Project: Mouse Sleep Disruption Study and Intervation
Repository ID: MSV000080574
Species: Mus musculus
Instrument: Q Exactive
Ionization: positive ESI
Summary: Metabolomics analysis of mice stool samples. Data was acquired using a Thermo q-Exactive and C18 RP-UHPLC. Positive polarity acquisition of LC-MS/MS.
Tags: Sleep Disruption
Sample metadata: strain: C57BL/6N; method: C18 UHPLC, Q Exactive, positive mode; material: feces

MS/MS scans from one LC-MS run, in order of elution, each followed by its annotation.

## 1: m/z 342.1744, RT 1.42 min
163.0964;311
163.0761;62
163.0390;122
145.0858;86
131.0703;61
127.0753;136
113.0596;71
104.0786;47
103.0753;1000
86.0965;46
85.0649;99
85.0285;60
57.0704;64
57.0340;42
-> Ion C13H28NO9+, likely [M+NH4]+ of C13H24O9; structure open. Confidence 0.97.
Peak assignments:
  57.0340 = C3H5O+
  57.0704 = C4H9+
  85.0285 = C4H5O2+
  85.0649 = C5H9O+
  103.0753 = C5H11O2+
  113.0596 = C6H9O2+
  127.0753 = C7H11O2+
  131.0703 = C6H11O3+
  145.0858 = C7H13O3+
  163.0390 = C9H7O3+
  163.0761 = C10H11O2+
  163.0964 = C7H15O4+

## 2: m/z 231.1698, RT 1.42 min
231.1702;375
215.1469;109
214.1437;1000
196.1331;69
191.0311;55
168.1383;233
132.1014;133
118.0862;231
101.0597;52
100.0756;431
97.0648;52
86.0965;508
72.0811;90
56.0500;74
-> Ion C11H23N2O3+, likely [M+H]+ of C11H22N2O3; structure open. Confidence 0.98.
Chance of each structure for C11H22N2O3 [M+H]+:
  2-(5-aminopentanoylamino)-4-methylpentanoic acid, CC(C)CC(NC(=O)CCCCN)C(=O)O 36%
  not listed 64%
Peak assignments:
  56.0500 = C3H6N+
  72.0811 = C4H10N+
  86.0965 = C5H12N+
  97.0648 = C6H9O+
  100.0756 = C5H10NO+
  101.0597 = C5H9O2+
  118.0862 = C5H12NO2+
  132.1014 = C6H14NO2+
  168.1383 = C10H18NO+
  196.1331 = C11H18NO2+
  214.1437 = C11H20NO3+
  231.1702 = C11H23N2O3+ (precursor)

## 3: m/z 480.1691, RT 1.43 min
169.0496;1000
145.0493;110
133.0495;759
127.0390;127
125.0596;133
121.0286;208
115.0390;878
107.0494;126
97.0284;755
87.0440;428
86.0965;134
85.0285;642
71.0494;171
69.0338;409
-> Ion C19H30NO13+, likely [M+NH4]+ of C19H26O13; structure open. Confidence 0.93.
Peak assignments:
  69.0338 = C4H5O+
  71.0494 = C4H7O+
  85.0285 = C4H5O2+
  87.0440 = C4H7O2+
  97.0284 = C5H5O2+
  107.0494 = C7H7O+
  115.0390 = C5H7O3+
  121.0286 = C7H5O2+
  125.0596 = C7H9O2+
  127.0390 = C6H7O3+
  133.0495 = C5H9O4+
  145.0493 = C6H9O4+
  169.0496 = C8H9O4+

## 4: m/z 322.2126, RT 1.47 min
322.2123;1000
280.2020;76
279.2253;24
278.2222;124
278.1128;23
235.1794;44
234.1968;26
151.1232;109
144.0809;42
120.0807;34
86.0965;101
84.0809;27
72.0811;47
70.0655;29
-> Ion C17H28N3O3+, likely [M+H]+ of C17H27N3O3; structure open. Confidence 0.75.
Peak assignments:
  70.0655 = C4H8N+
  72.0811 = C4H10N+
  84.0809 = C5H10N+
  86.0965 = C5H12N+
  120.0807 = C8H10N+
  144.0809 = C10H10N+
  151.1232 = C9H15N2+
  234.1968 = C14H24N3+
  235.1794 = C14H23N2O+
  278.2222 = C16H28N3O+
  280.2020 = C15H26N3O2+
  322.2123 = C17H28N3O3+ (precursor)

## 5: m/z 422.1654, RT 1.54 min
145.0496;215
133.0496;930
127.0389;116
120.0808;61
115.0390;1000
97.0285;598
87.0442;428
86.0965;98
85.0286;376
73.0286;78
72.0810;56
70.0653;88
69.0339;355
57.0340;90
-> The ion is C17H28NO11+. Likely class: Organooxygen compounds. Confidence 1.00.
Peak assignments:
  57.0340 = C3H5O+
  69.0339 = C4H5O+
  73.0286 = C3H5O2+
  85.0286 = C4H5O2+
  87.0442 = C4H7O2+
  97.0285 = C5H5O2+
  115.0390 = C5H7O3+
  127.0389 = C6H7O3+
  133.0496 = C5H9O4+
  145.0496 = C6H9O4+

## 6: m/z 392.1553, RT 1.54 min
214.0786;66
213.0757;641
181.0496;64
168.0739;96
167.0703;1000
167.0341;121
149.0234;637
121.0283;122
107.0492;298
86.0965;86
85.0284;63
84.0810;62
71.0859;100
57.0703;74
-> Ion C16H26NO10+, likely [M+NH4]+ of C16H22O10; structure open. Confidence 0.96.
Peak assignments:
  57.0703 = C4H9+
  71.0859 = C5H11+
  85.0284 = C4H5O2+
  107.0492 = C7H7O+
  121.0283 = C7H5O2+
  149.0234 = C8H5O3+
  167.0341 = C8H7O4+
  167.0703 = C9H11O3+
  181.0496 = C9H9O4+
  213.0757 = C10H13O5+

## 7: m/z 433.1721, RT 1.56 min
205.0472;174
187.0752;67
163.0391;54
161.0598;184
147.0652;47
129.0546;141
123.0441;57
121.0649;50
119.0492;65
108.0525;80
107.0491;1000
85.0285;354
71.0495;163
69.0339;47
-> Ion formula probably C19H29O11+. Confidence 0.57.
Peak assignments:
  69.0339 = C4H5O+
  71.0495 = C4H7O+
  85.0285 = C4H5O2+
  107.0491 = C7H7O+
  119.0492 = C8H7O+
  121.0649 = C8H9O+
  123.0441 = C7H7O2+
  129.0546 = C6H9O3+
  147.0652 = C6H11O4+
  161.0598 = C10H9O2+
  163.0391 = C9H7O3+
  187.0752 = C12H11O2+

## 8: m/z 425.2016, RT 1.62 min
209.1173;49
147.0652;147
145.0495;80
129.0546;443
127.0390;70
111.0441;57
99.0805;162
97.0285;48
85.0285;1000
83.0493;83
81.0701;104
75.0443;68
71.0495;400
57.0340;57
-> Ion C18H33O11+, likely [M+H]+ of C18H32O11; structure open. Confidence 0.96.
Peak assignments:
  57.0340 = C3H5O+
  71.0495 = C4H7O+
  75.0443 = C3H7O2+
  81.0701 = C6H9+
  83.0493 = C5H7O+
  85.0285 = C4H5O2+
  97.0285 = C5H5O2+
  99.0805 = C6H11O+
  111.0441 = C6H7O2+
  127.0390 = C6H7O3+
  129.0546 = C6H9O3+
  145.0495 = C6H9O4+
  147.0652 = C6H11O4+
  209.1173 = C12H17O3+

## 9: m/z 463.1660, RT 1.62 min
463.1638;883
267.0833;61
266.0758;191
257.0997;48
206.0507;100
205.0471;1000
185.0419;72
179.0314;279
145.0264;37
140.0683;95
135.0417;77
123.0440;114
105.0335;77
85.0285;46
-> No confident match or formula.

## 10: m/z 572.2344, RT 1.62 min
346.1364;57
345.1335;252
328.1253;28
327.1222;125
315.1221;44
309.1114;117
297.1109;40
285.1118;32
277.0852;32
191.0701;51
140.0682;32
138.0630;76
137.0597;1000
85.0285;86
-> Ion C26H38NO13+, likely [M+NH4]+ of C26H34O13; structure open. Confidence 0.97.
Chance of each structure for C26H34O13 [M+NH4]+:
  COc1cc(C2OCC(O)(Cc3ccc(OC4OC(CO)C(O)C(O)C4O)c(OC)c3)C2(O)CO)ccc1O 6%
  COc1cc(CC2(O)COC(c3ccc(OC4OC(CO)C(O)C(O)C4O)c(OC)c3)C2(O)CO)ccc1O 4%
  not listed 90%
Peak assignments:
  85.0285 = C4H5O2+
  137.0597 = C8H9O2+
  191.0701 = C11H11O3+
  297.1109 = C18H17O4+
  309.1114 = C19H17O4+
  315.1221 = C18H19O5+
  345.1335 = C19H21O6+

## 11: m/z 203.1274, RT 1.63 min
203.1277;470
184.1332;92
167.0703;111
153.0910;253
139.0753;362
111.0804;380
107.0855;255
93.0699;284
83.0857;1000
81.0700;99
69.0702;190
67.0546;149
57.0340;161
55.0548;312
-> The ion is C10H19O4+. Confidence 1.00.
Chance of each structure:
  O=C(CCCCCCO)OCC(O)CO as [M+H-H2O]+ (in silico) 11%
  2,3-dihydroxypropyl hept-4-enoate, CCC=CCCC(=O)OCC(O)CO as [M+H]+ 4%
  not listed 85%
Peak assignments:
  55.0548 = C4H7+
  57.0340 = C3H5O+
  67.0546 = C5H7+
  69.0702 = C5H9+
  81.0700 = C6H9+
  83.0857 = C6H11+
  93.0699 = C7H9+
  107.0855 = C8H11+
  111.0804 = C7H11O+
  139.0753 = C8H11O2+
  153.0910 = C9H13O2+
  203.1277 = C10H19O4+ (precursor)

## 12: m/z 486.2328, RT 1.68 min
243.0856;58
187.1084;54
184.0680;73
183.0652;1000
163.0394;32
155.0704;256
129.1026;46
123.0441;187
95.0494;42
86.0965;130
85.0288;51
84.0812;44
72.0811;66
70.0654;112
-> Ion C23H36NO10+, likely [M+NH4]+ of C23H32O10; structure open. Confidence 0.96.
Peak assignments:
  85.0288 = C4H5O2+
  95.0494 = C6H7O+
  123.0441 = C7H7O2+
  155.0704 = C8H11O3+
  183.0652 = C9H11O4+
  243.0856 = C11H15O6+

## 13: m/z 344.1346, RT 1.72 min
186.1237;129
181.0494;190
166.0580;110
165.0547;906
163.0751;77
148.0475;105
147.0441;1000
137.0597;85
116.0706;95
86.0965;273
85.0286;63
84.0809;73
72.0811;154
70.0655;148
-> The ion is C15H22NO8+. Confidence 1.00.
Peak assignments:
  85.0286 = C4H5O2+
  137.0597 = C8H9O2+
  147.0441 = C9H7O2+
  163.0751 = C10H11O2+
  165.0547 = C9H9O3+
  181.0494 = C9H9O4+

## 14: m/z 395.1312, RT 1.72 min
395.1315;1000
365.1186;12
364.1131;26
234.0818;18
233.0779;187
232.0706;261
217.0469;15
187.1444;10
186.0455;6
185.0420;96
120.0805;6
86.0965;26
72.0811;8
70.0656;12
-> Level 2: Syringin | C17H24O9 | [M+Na]+ | COc1cc(C=CCO)cc(OC)c1OC1OC(CO)C(O)C(O)C1O Regioisomers cannot be ruled out by MS2.
Peak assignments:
  185.0420 = C6H10NaO5+
  217.0469 = C10H10NaO4+
  232.0706 = C11H13NaO4+•
  233.0779 = C11H14NaO4+
  364.1131 = C16H21NaO8+•
  395.1315 = C17H24NaO9+ (precursor)

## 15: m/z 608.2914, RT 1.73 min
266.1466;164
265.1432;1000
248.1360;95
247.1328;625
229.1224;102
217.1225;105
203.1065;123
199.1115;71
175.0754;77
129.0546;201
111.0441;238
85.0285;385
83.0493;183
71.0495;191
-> Ion C27H46NO14+, likely [M+NH4]+ of C27H42O14; structure open. Confidence 0.98.
Peak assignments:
  71.0495 = C4H7O+
  83.0493 = C5H7O+
  85.0285 = C4H5O2+
  111.0441 = C6H7O2+
  129.0546 = C6H9O3+
  175.0754 = C11H11O2+
  199.1115 = C14H15O+
  203.1065 = C13H15O2+
  217.1225 = C14H17O2+
  229.1224 = C15H17O2+
  247.1328 = C15H19O3+
  265.1432 = C15H21O4+

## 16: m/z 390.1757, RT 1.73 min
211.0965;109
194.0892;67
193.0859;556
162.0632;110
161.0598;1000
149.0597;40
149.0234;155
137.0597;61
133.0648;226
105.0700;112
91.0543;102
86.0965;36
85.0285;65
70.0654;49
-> Putatively Syringin (C17H24O9, [M+NH4]+): COc1cc(C=CCO)cc(OC)c1OC1OC(CO)C(O)C(O)C1O Isomers are not excluded.
Peak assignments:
  85.0285 = C4H5O2+
  91.0543 = C7H7+
  105.0700 = C8H9+
  133.0648 = C9H9O+
  149.0597 = C9H9O2+
  161.0598 = C10H9O2+
  193.0859 = C11H13O3+
  211.0965 = C11H15O4+

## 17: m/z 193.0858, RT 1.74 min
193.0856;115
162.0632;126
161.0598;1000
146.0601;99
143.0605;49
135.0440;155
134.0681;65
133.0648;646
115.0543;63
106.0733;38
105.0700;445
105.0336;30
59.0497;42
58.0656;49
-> The ion is C11H13O3+. Confidence 1.00.
Peak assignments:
  59.0497 = C3H7O+
  105.0700 = C8H9+
  115.0543 = C9H7+
  133.0648 = C9H9O+
  135.0440 = C8H7O2+
  161.0598 = C10H9O2+
  193.0856 = C11H13O3+ (precursor)

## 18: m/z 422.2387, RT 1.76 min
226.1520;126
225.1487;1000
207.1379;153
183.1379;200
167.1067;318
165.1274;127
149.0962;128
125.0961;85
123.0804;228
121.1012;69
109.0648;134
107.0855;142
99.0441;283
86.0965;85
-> Ion C19H36NO9+, likely [M+NH4]+ of C19H32O9; structure open. Confidence 0.97.
Peak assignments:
  99.0441 = C5H7O2+
  107.0855 = C8H11+
  109.0648 = C7H9O+
  121.1012 = C9H13+
  123.0804 = C8H11O+
  125.0961 = C8H13O+
  149.0962 = C10H13O+
  165.1274 = C11H17O+
  167.1067 = C10H15O2+
  183.1379 = C11H19O2+
  207.1379 = C13H19O2+
  225.1487 = C13H21O3+

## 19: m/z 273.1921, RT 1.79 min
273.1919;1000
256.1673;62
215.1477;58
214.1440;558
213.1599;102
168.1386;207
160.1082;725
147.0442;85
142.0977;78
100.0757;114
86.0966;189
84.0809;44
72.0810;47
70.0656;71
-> Ion C12H25N4O3+, likely [M+H]+ of C12H24N4O3; structure open. Likely class: Carboxylic acids and derivatives. Confidence 0.95.
Chance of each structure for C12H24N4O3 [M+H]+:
  CCC(C)C(NC(=O)CCCCNC(=N)N)C(=O)O (in silico) 18%
  CC(C)CC(NC(=O)CCCCNC(=N)N)C(=O)O (in silico) 4%
  not listed 78%
Peak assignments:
  70.0656 = C4H8N+
  72.0810 = C4H10N+
  84.0809 = C5H10N+
  86.0966 = C5H12N+
  100.0757 = C5H10NO+
  142.0977 = C6H12N3O+
  147.0442 = C9H7O2+
  160.1082 = C6H14N3O2+
  168.1386 = C10H18NO+
  213.1599 = C11H21N2O2+
  214.1440 = C11H20NO3+
  273.1919 = C12H25N4O3+ (precursor)

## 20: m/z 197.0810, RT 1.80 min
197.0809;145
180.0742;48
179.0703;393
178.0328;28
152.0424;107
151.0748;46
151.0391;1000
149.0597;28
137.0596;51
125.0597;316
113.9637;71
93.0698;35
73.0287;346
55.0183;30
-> Ion C10H13O4+, likely [M+H]+ of C10H12O4; structure open. Confidence 0.95.
Chance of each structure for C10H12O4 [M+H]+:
  beta-Hydroxypropiovanillone, COc1cc(C(=O)CCO)ccc1O 20%
  not listed 80%
Peak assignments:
  73.0287 = C3H5O2+
  125.0597 = C7H9O2+
  137.0596 = C8H9O2+
  151.0391 = C8H7O3+
  151.0748 = C9H11O2+
  179.0703 = C10H11O3+
  197.0809 = C10H13O4+ (precursor)

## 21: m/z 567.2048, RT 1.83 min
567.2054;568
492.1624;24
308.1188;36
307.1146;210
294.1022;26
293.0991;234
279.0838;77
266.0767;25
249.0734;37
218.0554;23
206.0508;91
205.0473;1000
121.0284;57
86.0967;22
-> Ion C25H36NaO13+, likely [M+Na]+ of C25H36O13; structure open. Confidence 0.95.
Peak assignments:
  121.0284 = C7H5O2+
  205.0473 = C9H10NaO4+
  279.0838 = C12H16NaO6+
  293.0991 = C13H18NaO6+
  307.1146 = C14H20NaO6+
  567.2054 = C25H36NaO13+ (precursor)

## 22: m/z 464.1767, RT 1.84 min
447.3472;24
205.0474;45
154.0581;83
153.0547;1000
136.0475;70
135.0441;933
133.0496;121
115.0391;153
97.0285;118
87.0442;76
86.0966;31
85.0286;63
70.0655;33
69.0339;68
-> Ion C19H30NO12+, likely [M+NH4]+ of C19H26O12; structure open. Confidence 1.00.
Peak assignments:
  69.0339 = C4H5O+
  85.0286 = C4H5O2+
  87.0442 = C4H7O2+
  97.0285 = C5H5O2+
  115.0391 = C5H7O3+
  133.0496 = C5H9O4+
  135.0441 = C8H7O2+
  153.0547 = C8H9O3+

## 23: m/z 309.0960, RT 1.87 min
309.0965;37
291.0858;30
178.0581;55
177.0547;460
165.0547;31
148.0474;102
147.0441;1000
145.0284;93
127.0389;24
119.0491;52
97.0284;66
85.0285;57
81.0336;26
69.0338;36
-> The ion is C15H17O7+. Confidence 1.00.
Peak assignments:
  85.0285 = C4H5O2+
  97.0284 = C5H5O2+
  119.0491 = C8H7O+
  145.0284 = C9H5O2+
  147.0441 = C9H7O2+
  177.0547 = C10H9O3+
  309.0965 = C15H17O7+ (precursor)

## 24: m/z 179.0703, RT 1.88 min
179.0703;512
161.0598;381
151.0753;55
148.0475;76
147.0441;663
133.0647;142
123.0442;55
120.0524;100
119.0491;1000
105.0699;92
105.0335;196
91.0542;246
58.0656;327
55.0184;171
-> Coniferyl aldehyde, C10H10O3, [M+H]+, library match (level 2). SMILES COc1cc(C=CC=O)ccc1O.
Peak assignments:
  55.0184 = C3H3O+
  91.0542 = C7H7+ benzyl/tropylium
  105.0699 = C8H9+
  119.0491 = C8H7O+
  123.0442 = C7H7O2+ from *c1ccc(O)c(OC)c1
  133.0647 = C9H9O+
  147.0441 = C9H7O2+ coumaroyl acylium
  151.0753 = C9H11O2+
  161.0598 = C10H9O2+
  179.0703 = C10H11O3+ (precursor)

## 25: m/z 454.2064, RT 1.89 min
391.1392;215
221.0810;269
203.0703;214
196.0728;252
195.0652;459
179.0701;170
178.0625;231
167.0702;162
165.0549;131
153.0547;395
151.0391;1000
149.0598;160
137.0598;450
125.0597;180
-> Ion C22H32NO9+, likely [M+NH4]+ of C22H28O9; structure open. Confidence 0.94.
Peak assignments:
  125.0597 = C7H9O2+
  137.0598 = C8H9O2+
  149.0598 = C9H9O2+
  151.0391 = C8H7O3+
  153.0547 = C8H9O3+
  165.0549 = C9H9O3+
  167.0702 = C9H11O3+
  178.0625 = C10H10O3+•
  179.0701 = C10H11O3+
  195.0652 = C10H11O4+
  196.0728 = C10H12O4+•
  203.0703 = C12H11O3+
  221.0810 = C12H13O4+
  391.1392 = C20H23O8+

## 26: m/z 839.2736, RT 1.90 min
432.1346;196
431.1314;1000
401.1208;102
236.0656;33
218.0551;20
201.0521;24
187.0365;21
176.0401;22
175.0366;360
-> The ion is C40H48NaO18+. Confidence 0.96.
Peak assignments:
  175.0366 = C8H8NaO3+

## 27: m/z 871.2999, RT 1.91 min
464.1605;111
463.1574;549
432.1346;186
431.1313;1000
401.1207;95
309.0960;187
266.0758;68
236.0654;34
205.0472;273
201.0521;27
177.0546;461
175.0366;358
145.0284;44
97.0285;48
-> Unassigned.

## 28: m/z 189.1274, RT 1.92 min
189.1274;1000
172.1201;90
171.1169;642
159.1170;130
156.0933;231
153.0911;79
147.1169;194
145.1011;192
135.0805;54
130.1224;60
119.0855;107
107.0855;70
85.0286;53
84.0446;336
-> The ion is C13H17O+. Confidence 0.99.
Peak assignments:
  107.0855 = C8H11+
  119.0855 = C9H11+
  135.0805 = C9H11O+
  145.1011 = C11H13+
  147.1169 = C11H15+
  156.0933 = C12H12+•
  159.1170 = C12H15+
  171.1169 = C13H15+
  189.1274 = C13H17O+ (precursor)

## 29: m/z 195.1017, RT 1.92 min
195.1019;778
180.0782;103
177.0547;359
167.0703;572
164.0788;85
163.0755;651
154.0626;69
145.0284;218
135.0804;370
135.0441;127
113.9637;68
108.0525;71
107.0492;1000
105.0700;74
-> The ion is C11H15O3+. Confidence 1.00.
Chance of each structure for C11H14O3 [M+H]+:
  2,6-Dimethoxy-4-(1-propenyl)phenol, CC=Cc1cc(OC)c(O)c(OC)c1 46%
  COc1cc2c(c(OC)c1O)CCC2 7%
  2,4-dimethoxy-6-[(E)-prop-1-enyl]phenol, CC=Cc1cc(OC)cc(OC)c1O 3%
  not listed 44%
Peak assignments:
  105.0700 = C8H9+
  107.0492 = C7H7O+
  135.0441 = C8H7O2+
  135.0804 = C9H11O+
  163.0755 = C10H11O2+
  167.0703 = C9H11O3+
  180.0782 = C10H12O3+•
  195.1019 = C11H15O3+ (precursor)

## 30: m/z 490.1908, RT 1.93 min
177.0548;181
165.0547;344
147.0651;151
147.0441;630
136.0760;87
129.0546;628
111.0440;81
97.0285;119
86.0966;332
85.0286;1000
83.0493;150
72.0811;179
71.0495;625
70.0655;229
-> The ion is C21H32NO12+. Confidence 1.00.
Peak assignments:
  71.0495 = C4H7O+
  83.0493 = C5H7O+
  85.0286 = C4H5O2+
  97.0285 = C5H5O2+
  111.0440 = C6H7O2+
  129.0546 = C6H9O3+
  147.0441 = C9H7O2+
  147.0651 = C6H11O4+
  165.0547 = C9H9O3+
  177.0548 = C10H9O3+

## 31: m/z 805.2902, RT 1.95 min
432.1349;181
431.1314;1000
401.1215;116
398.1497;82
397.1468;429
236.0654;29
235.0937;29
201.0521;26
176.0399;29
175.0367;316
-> Unassigned.

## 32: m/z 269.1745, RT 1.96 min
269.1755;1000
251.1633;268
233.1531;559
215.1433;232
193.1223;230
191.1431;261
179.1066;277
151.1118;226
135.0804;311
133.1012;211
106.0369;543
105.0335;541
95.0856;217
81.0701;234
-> Ion C15H25O4+, likely [M+H]+ of C15H24O4; structure open. Confidence 0.91.
Chance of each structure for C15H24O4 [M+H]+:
  Deoxydihydro-artemisinin, CC1CCC2C(C)C(O)OC3OC4(C)CCC1C32O4 16%
  not listed 84%
Peak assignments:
  81.0701 = C6H9+
  95.0856 = C7H11+
  105.0335 = C7H5O+
  133.1012 = C10H13+
  135.0804 = C9H11O+
  151.1118 = C10H15O+
  179.1066 = C11H15O2+
  191.1431 = C13H19O+
  193.1223 = C12H17O2+
  215.1433 = C15H19O+
  233.1531 = C15H21O2+
  251.1633 = C15H23O3+
  269.1755 = C15H25O4+ (precursor)

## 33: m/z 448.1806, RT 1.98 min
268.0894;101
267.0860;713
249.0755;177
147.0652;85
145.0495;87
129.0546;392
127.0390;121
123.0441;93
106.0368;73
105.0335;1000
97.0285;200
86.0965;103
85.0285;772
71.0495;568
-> Ion C19H30NO11+, likely [M+NH4]+ of C19H26O11; structure open. Likely class: Organooxygen compounds. Confidence 0.99.
Peak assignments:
  71.0495 = C4H7O+
  85.0285 = C4H5O2+
  97.0285 = C5H5O2+
  105.0335 = C7H5O+
  123.0441 = C7H7O2+
  127.0390 = C6H7O3+
  129.0546 = C6H9O3+
  145.0495 = C6H9O4+
  147.0652 = C6H11O4+
  267.0860 = C13H15O6+
